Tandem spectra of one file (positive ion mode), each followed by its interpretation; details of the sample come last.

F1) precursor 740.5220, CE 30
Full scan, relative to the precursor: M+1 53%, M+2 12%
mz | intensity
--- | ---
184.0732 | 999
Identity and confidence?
Ion formula probably C41H75NO8P+. Elutes at 456 s.
Assigned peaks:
  184.0732 = C5H15NO4P+

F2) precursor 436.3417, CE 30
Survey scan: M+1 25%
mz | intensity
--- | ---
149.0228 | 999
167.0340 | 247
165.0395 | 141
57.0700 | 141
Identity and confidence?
Ion C26H46NO4+, likely [M+NH4]+ of C26H42O4; structure open. Class: Benzene and substituted derivatives. (p = 0.97). Elutes at 456 s.
Assigned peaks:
  57.0700 = C4H9+
  149.0228 = C8H5O3+
  167.0340 = C8H7O4+
Possible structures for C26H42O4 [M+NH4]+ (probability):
  Dinonyl phthalate, CCCCCCCCCOC(=O)c1ccccc1C(=O)OCCCCCCCCC (0.10)
  bis(2-ethylheptyl) benzene-1,2-dicarboxylate, CCCCCC(CC)COC(=O)c1ccccc1C(=O)OCC(CC)CCCCC (0.05)
  Di(2,6-dimethyl-4-heptyl) phthalate, CC(C)CC(CC(C)C)OC(=O)c1ccccc1C(=O)OC(CC(C)C)CC(C)C (0.05)
  dinonan-2-yl benzene-1,3-dicarboxylate, CCCCCCCC(C)OC(=O)c1cccc(C(=O)OC(C)CCCCCCC)c1 (0.04)
  not listed (0.76)

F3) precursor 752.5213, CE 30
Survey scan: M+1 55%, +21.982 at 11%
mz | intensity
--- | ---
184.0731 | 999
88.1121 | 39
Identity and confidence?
Fragments are those of a phosphatidylcholine. Mass fits PC 34:5, C42H74NO8P, as [M+H]+. Elutes at 456 s.
Assigned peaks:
  184.0731 = C5H15NO4P+

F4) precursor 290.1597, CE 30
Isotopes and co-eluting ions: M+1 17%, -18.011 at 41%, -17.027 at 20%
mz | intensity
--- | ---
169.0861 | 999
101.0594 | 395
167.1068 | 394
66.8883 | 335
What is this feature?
Ion formula C13H24NO6+; adduct and structure open. (p = 0.90). Elutes at 456 s.
Assigned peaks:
  101.0594 = C5H9O2+
  167.1068 = C10H15O2+
  169.0861 = C9H13O3+
Possible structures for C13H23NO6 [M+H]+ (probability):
  diethyl 2-[(2S)-4-methyl-1-nitropentan-2-yl]propanedioate, CCOC(=O)C(C(=O)OCC)C(CC(C)C)C[N+](=O)[O-] (0.26)
  not listed (0.74)

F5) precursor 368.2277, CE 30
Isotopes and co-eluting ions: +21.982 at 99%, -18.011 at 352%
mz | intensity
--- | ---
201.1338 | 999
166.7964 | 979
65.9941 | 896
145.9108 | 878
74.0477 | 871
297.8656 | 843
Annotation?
No confident match or formula. Elutes at 457 s.

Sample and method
Organism: Caenorhabditis elegans
Instrument: Thermo Orbitrap ID-X Tribrid
Method: positive mode lipidomics, C18
Medium: NGM plates with OP50, 51 mM NaCl
Material: whole worms (day 1 adults)
Genotype: osm-8(dr170) mutant
Time: day 1 adult
Sample: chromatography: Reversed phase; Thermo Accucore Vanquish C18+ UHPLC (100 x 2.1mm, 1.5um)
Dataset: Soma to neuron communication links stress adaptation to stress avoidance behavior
